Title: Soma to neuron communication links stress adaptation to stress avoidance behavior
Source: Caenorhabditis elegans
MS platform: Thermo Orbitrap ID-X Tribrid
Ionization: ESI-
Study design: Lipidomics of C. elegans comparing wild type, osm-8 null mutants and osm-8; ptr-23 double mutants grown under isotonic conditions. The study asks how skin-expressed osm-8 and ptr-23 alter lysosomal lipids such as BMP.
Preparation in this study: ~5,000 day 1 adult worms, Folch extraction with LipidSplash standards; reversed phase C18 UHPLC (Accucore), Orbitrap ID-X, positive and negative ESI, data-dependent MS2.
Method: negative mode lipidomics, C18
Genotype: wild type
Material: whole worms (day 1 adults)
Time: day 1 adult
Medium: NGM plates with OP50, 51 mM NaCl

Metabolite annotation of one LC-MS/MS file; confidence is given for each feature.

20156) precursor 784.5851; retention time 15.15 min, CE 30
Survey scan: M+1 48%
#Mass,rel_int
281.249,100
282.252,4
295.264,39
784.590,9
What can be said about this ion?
C44H83NO8P-; most likely C44H84NO8P as [M-H]-. No structure assigned. Likely class: Glycerophospholipids. (p = 0.99).
Fragment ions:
784.590: C44H83NO8P- (precursor)
295.264: C19H35O2-
281.249: C18H33O2-

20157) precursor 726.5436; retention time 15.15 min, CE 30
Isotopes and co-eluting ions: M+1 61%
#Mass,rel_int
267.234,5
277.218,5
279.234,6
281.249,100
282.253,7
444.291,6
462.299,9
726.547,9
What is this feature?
Lipid PE O-36:3 (C41H78NO7P, [M-H]-); chains and positions are not fixed. (p = 0.96).
Fragment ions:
726.547: C41H77NO7P- (precursor)
462.299: C23H45NO6P-
281.249: C18H33O2-
279.234: C18H31O2-

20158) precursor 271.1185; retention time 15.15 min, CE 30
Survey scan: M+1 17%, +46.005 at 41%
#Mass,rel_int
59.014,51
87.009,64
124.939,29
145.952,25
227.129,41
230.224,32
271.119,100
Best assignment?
Composition C13H19O6-; not identified further. (p = 0.99).
Fragment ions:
271.119: C13H19O6- (precursor)
227.129: C12H19O4-
87.009: C3H3O3-
59.014: C2H3O2-

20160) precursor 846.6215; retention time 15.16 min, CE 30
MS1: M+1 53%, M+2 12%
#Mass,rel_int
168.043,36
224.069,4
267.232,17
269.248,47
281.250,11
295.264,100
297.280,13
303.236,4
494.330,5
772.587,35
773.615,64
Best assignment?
Head-group and chain ions give phosphatidylcholine: PC 17:0_19:1, C44H86NO8P, [M+CH3COO]-. Double-bond positions are not determined.
Fragment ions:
772.587: C43H83NO8P-
297.280: C19H37O2-
295.264: C19H35O2-
269.248: C17H33O2-
267.232: C17H31O2-
224.069: C7H15NO5P-
168.043: C4H11NO4P-

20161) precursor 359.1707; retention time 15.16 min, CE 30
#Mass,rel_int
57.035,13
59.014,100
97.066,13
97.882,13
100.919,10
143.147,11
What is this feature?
Composition C17H27O8-; not identified further. (p = 0.92).
Fragment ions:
97.066: C6H9O-
59.014: C2H3O2-
57.035: C3H5O-

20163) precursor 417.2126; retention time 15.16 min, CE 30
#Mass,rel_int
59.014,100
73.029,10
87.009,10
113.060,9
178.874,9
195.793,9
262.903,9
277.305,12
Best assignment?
Composition C20H33O9-; not identified further. (p = 0.96).
Fragment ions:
87.009: C3H3O3-
73.029: C3H5O2-
59.014: C2H3O2-

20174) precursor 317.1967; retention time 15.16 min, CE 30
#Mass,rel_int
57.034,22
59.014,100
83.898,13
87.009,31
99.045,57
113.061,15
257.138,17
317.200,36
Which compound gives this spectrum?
Composition C16H29O6-; not identified further. (p = 0.98).
Fragment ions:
317.200: C16H29O6- (precursor)
113.061: C6H9O2-
99.045: C5H7O2-
87.009: C3H3O3-
59.014: C2H3O2-
57.034: C3H5O-

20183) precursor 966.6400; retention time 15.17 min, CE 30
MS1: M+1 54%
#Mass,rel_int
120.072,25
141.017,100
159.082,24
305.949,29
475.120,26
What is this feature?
Unassigned.

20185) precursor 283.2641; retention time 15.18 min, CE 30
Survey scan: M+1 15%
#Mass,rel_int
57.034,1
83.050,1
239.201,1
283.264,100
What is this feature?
Composition C18H35O2-; not identified further. Possibly formed in the source. (p = 0.98).
Fragment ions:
283.264: C18H35O2- (precursor)
239.201: C15H27O2-
83.050: C5H7O-
57.034: C3H5O-

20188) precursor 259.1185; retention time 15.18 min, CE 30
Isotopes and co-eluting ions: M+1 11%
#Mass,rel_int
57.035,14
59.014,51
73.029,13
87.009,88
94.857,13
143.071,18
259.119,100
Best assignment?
Composition C12H19O6-; not identified further. Possibly formed in the source. (p = 1.00).
Fragment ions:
259.119: C12H19O6- (precursor)
143.071: C7H11O3-
87.009: C3H3O3-
73.029: C3H5O2-
59.014: C2H3O2-
57.035: C3H5O-

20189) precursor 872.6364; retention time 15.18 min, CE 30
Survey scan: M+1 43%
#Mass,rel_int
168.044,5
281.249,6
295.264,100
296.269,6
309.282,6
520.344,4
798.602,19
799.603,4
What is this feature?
phosphatidylcholine; PC 19:1_19:1; C46H88NO8P; [M+CH3COO]-. Chain lengths come from the fragments; sn-positions and double-bond positions are open.
Fragment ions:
798.602: C45H85NO8P-
295.264: C19H35O2-
281.249: C18H33O2-
168.044: C4H11NO4P-

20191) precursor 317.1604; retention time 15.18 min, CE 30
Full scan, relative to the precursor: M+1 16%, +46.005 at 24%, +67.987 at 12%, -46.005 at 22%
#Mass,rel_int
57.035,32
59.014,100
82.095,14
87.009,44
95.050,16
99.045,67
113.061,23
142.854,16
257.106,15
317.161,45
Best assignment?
Composition C15H25O7-; not identified further. (p = 0.92).
Fragment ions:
317.161: C15H25O7- (precursor)
113.061: C6H9O2-
99.045: C5H7O2-
95.050: C6H7O-
87.009: C3H3O3-
59.014: C2H3O2-
57.035: C3H5O-
